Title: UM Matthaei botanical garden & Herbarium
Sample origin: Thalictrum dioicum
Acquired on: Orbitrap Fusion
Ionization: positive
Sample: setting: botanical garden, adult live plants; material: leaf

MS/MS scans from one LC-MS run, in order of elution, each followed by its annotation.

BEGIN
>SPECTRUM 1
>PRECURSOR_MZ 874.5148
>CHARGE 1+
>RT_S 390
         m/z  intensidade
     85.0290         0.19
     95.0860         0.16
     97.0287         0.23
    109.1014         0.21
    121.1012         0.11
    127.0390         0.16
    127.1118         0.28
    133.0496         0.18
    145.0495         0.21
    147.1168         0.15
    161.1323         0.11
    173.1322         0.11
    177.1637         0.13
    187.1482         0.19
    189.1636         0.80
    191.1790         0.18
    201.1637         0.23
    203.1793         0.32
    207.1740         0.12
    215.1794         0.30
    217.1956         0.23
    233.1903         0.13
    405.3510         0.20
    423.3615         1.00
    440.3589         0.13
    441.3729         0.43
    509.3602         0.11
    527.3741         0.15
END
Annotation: Main product ions: 441.3729 C30H49O2+, 423.3615 C30H47O+, 203.1793 C15H23+, 189.1636 C14H21+. C44H76NO16+; most likely C44H72O16 as [M+NH4]+. No structure assigned.

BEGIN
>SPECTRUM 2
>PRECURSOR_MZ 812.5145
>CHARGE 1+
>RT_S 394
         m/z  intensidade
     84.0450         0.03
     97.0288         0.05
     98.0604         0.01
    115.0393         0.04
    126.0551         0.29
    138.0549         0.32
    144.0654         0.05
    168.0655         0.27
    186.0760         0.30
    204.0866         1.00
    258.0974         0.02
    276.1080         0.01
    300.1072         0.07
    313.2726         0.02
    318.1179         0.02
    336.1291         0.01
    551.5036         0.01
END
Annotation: The ion is C43H74NO13+.

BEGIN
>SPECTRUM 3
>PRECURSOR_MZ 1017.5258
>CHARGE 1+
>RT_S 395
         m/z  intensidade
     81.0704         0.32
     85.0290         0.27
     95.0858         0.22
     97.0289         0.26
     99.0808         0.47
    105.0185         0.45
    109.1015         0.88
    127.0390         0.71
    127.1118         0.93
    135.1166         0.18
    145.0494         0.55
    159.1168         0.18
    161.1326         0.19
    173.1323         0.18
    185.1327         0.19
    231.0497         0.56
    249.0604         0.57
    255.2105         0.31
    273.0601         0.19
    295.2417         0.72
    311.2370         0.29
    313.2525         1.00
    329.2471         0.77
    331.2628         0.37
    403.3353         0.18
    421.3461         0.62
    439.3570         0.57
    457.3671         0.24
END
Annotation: Peaks explained: 329.2471 C22H33O2+, 313.2525 C22H33O+, 127.1118 C8H15O+, 109.1015 C8H13+. The ion is C50H81O21+.

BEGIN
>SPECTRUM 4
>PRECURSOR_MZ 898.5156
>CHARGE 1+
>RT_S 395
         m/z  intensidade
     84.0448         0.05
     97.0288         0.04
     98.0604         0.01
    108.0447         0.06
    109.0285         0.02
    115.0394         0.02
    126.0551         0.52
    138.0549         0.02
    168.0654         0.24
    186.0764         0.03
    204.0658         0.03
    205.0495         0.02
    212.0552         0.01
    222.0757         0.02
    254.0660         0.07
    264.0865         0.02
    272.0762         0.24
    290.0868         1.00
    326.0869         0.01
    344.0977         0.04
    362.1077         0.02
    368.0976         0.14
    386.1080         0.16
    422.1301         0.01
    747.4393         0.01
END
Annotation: Assigned ions: 290.0868 C11H16NO8+, 272.0762 C11H14NO7+, 126.0551 C6H8NO2+. The ion is C46H76NO16+.

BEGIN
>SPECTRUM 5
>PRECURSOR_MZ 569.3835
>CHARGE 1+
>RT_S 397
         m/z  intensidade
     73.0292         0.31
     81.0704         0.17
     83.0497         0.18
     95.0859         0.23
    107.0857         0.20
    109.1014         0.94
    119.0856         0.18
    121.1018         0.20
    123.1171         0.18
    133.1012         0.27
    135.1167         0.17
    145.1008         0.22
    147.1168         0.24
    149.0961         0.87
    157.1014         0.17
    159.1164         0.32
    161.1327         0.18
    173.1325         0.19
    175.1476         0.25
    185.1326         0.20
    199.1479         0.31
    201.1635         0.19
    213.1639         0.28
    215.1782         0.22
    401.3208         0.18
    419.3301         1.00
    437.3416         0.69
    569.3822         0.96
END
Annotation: Fragment formulas: 419.3301 C30H43O+, 149.0961 C10H13O+, 109.1014 C8H13+. The ion is C35H53O6+.

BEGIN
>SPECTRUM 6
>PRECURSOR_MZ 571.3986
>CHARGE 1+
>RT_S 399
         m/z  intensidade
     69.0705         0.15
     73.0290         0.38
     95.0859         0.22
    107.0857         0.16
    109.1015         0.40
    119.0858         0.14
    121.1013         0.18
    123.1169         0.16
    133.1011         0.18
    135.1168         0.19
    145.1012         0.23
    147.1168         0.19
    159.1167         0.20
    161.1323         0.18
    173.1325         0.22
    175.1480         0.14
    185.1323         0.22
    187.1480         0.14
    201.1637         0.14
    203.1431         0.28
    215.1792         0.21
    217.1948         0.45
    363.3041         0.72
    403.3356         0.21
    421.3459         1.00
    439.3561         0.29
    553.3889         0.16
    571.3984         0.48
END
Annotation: The ion is C35H55O6+.

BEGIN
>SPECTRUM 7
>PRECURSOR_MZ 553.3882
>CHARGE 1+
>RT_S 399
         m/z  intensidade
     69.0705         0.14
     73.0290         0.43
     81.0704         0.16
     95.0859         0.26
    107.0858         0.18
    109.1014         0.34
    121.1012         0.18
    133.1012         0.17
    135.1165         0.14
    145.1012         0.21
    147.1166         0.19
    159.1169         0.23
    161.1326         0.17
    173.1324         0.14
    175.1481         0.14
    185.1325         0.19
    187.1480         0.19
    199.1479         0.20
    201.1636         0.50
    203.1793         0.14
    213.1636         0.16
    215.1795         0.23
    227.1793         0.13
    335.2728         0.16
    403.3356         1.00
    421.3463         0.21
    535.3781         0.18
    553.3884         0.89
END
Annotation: Main product ions: 403.3356 C30H43+, 73.0290 C3H5O2+. The ion is C35H53O5+. May be an in-source fragment of 6.

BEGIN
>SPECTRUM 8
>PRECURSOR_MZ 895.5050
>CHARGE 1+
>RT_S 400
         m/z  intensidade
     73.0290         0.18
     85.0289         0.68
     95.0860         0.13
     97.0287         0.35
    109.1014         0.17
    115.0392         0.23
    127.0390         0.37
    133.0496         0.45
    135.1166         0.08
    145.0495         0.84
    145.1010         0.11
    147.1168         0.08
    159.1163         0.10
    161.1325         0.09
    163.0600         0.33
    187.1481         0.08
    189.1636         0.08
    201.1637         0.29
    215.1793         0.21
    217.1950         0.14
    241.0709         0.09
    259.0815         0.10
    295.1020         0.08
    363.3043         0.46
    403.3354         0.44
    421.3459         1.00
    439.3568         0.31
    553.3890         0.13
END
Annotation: Main product ions: 421.3459 C30H45O+, 363.3043 C27H39+, 85.0289 C4H5O2+. The ion is C47H75O16+. Class: Prenol lipids.

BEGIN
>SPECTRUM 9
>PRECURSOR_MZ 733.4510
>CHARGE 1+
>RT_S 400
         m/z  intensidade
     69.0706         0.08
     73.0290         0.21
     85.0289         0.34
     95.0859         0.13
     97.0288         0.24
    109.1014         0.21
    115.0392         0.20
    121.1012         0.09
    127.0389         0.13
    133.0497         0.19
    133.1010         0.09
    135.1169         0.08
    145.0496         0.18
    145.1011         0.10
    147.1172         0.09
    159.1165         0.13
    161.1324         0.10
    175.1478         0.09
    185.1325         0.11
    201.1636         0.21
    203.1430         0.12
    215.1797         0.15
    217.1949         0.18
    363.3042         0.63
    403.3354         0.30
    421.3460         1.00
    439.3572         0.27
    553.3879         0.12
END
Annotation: Main product ions: 421.3460 C30H45O+, 403.3354 C30H43+, 363.3042 C27H39+, 109.1014 C8H13+, 97.0288 C5H5O2+, 85.0289 C4H5O2+. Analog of Cauloside C (CC1(C)CCC2(C(=O)O)CCC3(C)C(=CCC4C5(C)CCC(OC6OCC(O)C(O)C6OC6OC(CO)C(O)C(O)C6O)C(C)(CO)C5CCC43C)C2C1); mass difference -34.0055, -H2O2. Formula C41H64O11, [M+H]+. The link is tentative.

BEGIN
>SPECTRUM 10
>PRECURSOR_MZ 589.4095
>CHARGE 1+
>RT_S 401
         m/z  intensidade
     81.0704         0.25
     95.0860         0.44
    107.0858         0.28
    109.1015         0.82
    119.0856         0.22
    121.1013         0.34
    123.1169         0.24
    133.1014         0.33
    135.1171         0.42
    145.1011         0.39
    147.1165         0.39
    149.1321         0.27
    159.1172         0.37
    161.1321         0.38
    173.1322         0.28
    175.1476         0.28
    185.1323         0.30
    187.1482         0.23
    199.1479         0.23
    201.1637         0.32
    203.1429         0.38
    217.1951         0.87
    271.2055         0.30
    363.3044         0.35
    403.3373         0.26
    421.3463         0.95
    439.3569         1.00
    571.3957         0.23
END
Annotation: Assigned ions: 439.3569 C30H47O2+, 421.3463 C30H45O+, 217.1951 C16H25+, 203.1429 C14H19O+, 109.1015 C8H13+, 95.0860 C7H11+. The ion is C35H57O7+.

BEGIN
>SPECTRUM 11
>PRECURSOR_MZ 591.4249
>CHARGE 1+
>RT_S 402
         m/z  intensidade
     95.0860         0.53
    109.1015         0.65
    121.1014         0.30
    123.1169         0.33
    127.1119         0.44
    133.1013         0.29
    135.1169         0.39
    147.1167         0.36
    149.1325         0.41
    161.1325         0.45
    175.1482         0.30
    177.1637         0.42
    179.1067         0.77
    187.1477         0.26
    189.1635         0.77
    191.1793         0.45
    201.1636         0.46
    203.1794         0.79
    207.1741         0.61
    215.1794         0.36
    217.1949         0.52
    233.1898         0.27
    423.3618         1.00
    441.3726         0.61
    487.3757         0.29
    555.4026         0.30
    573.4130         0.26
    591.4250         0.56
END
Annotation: Main product ions: 423.3618 C30H47O+, 203.1794 C15H23+, 189.1635 C14H21+, 179.1067 C11H15O2+. C35H59O7+; most likely C35H58O7 as [M+H]+. No structure assigned.

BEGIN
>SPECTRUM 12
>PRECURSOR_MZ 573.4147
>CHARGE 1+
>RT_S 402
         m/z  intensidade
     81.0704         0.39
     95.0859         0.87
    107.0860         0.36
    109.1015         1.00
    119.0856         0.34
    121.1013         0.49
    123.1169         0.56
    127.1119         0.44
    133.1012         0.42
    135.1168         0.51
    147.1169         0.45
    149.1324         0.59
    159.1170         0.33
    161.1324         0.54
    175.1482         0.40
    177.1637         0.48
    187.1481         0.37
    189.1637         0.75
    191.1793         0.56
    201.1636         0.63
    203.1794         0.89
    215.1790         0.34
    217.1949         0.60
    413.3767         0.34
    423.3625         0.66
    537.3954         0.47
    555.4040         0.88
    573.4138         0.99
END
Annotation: Level 3: related to the [M+H]+ ion of 22-Hydoxy-2-hopen-1-one, CC(C)(O)C1CCC2(C)C1CCC1(C)C2CCC2C3(C)C(=O)C=CC(C)(C)C3CCC21C, with +C5H8O4 (+132.0423 Da). So [M+H]+ of C35H56O6. The formula is firmer than the structure. May be an in-source fragment of 11.

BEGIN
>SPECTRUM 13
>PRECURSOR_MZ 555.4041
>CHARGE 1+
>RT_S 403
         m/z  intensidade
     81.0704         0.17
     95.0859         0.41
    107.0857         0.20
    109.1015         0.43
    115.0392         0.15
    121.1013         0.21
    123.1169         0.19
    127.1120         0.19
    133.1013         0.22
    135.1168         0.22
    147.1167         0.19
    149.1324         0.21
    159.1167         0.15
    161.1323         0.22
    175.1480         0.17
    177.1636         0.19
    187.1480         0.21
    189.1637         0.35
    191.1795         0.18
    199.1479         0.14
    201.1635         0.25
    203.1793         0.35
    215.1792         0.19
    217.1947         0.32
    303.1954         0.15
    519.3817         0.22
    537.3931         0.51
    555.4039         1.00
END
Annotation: Assigned ions: 537.3931 C35H53O4+, 217.1947 C16H25+, 203.1793 C15H23+, 189.1637 C14H21+, 109.1015 C8H13+, 95.0859 C7H11+. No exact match. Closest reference: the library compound, CC(=O)OCC1(C)C(OC(C)=O)CCC2(C)CC3CCC4C(=CC(=O)C5C(C)(C)C(OC(C)=O)CCC45C)CC3(C)CC21 ([M+H]+ 599.3942), shifted by -43.9898 (-CO2). Likely C35H54O5, observed as [M+H]+. The scaffold is a hypothesis. May be an in-source fragment of 11.

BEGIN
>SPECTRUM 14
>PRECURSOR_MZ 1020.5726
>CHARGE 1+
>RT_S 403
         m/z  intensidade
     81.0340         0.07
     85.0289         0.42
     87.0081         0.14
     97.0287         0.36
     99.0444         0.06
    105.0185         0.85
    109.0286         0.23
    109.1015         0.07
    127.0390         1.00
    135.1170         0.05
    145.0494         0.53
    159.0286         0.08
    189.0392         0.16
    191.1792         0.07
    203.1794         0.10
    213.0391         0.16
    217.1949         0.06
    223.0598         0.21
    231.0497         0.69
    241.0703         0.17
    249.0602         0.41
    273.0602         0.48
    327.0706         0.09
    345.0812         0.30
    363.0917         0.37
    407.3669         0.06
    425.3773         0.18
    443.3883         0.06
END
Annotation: Peaks explained: 273.0602 C11H13O8+, 231.0497 C9H11O7+, 105.0185 C3H5O4+, 85.0289 C4H5O2+. C50H86NO20+; most likely C50H82O20 as [M+NH4]+. No structure assigned.

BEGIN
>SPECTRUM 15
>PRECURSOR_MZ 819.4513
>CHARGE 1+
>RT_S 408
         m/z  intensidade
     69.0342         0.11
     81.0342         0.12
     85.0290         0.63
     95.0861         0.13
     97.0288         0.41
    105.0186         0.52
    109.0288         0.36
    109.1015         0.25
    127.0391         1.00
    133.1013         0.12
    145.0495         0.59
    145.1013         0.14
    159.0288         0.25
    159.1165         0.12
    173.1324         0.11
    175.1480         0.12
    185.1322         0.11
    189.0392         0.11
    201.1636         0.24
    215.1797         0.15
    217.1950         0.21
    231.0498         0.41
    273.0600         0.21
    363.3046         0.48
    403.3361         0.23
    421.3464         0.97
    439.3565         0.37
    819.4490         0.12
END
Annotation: Main product ions: 421.3464 C30H45O+, 363.3046 C27H39+, 105.0186 C3H5O4+, 85.0290 C4H5O2+. The ion is C44H67O14+.

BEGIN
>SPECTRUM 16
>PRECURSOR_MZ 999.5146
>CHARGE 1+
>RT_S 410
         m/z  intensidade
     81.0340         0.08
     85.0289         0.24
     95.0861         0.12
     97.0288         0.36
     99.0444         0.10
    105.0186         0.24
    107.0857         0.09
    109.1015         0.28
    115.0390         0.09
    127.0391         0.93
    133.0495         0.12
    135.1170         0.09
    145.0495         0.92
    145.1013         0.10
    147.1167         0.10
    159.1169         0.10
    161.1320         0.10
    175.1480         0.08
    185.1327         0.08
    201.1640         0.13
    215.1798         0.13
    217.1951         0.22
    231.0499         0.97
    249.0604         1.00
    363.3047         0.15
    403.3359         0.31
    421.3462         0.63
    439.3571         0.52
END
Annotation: C50H79O20+; most likely C50H78O20 as [M+H]+. No structure assigned.

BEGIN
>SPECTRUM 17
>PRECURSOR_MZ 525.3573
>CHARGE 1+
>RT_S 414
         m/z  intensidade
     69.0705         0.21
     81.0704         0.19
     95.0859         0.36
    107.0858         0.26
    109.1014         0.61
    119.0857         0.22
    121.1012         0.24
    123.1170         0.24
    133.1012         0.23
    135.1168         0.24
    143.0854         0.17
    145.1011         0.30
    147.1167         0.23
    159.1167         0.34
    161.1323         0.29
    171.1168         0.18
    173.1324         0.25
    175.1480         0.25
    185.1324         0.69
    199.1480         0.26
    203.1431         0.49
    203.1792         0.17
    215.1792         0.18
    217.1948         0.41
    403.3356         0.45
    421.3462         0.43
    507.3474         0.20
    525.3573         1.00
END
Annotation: Fragment formulas: 185.1324 C14H17+, 109.1014 C8H13+. The ion is C33H49O5+.

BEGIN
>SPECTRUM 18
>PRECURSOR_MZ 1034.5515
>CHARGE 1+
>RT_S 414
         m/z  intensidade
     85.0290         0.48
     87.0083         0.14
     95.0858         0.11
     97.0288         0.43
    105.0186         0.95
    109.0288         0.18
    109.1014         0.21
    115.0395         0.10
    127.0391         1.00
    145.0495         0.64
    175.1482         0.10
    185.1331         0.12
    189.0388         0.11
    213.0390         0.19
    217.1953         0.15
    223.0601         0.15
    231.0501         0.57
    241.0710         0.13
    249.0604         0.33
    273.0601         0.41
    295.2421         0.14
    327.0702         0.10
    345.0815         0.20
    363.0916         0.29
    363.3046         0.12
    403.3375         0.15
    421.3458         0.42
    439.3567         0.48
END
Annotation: Fragments: 439.3567 C30H47O2+, 231.0501 C9H11O7+, 105.0186 C3H5O4+, 85.0290 C4H5O2+. C50H84NO21+; most likely C50H80O21 as [M+NH4]+. No structure assigned. Class: Prenol lipids.

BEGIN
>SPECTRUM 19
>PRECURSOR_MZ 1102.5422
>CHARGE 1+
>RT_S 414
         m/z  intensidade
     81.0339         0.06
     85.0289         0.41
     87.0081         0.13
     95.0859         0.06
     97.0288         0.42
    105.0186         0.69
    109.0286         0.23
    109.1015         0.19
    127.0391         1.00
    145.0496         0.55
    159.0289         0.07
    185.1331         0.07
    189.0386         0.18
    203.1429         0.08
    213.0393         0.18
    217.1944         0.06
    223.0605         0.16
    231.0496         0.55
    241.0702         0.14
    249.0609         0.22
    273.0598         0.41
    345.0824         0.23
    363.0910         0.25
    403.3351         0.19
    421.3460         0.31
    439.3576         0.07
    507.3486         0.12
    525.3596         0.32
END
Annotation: The ion is C51H85NNaO23+. This ion alone may not settle the call.

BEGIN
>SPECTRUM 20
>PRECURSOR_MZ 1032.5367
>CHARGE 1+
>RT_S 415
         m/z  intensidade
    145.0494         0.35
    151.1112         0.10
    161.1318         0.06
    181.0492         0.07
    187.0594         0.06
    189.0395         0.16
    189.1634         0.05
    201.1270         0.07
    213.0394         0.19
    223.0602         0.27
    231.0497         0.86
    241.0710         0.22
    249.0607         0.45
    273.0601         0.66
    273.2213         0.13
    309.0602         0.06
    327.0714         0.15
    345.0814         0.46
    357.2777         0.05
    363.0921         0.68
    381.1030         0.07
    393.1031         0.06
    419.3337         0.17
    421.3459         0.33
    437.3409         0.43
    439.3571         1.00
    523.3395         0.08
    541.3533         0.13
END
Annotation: C50H82NO21+; most likely C50H78O21 as [M+NH4]+. No structure assigned.

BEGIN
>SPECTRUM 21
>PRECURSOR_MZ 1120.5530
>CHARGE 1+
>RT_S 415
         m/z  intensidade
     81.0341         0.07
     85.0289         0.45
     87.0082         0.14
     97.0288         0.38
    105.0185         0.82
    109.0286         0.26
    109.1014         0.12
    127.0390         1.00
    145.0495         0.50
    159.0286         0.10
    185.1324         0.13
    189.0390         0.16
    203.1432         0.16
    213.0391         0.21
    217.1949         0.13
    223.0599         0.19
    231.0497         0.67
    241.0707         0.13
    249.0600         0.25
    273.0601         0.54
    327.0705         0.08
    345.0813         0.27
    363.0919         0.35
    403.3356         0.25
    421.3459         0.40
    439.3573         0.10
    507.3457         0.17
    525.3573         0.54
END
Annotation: Fragment formulas: 273.0601 C11H13O8+, 231.0497 C9H11O7+, 105.0185 C3H5O4+. C53H86NO24+; most likely C53H82O24 as [M+NH4]+. No structure assigned.

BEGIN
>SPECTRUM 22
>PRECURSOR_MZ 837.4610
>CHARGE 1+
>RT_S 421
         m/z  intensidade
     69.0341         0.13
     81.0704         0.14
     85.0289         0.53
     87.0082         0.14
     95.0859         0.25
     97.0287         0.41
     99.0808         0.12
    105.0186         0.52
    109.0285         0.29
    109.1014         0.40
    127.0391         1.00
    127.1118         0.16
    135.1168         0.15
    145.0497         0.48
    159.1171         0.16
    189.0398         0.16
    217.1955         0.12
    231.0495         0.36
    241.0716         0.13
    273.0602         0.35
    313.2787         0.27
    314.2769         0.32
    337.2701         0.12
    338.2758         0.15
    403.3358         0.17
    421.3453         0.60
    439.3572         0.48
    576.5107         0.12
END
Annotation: Assigned ions: 439.3572 C30H47O2+, 421.3453 C30H45O+, 105.0186 C3H5O4+, 85.0289 C4H5O2+. The ion is C44H69O15+.
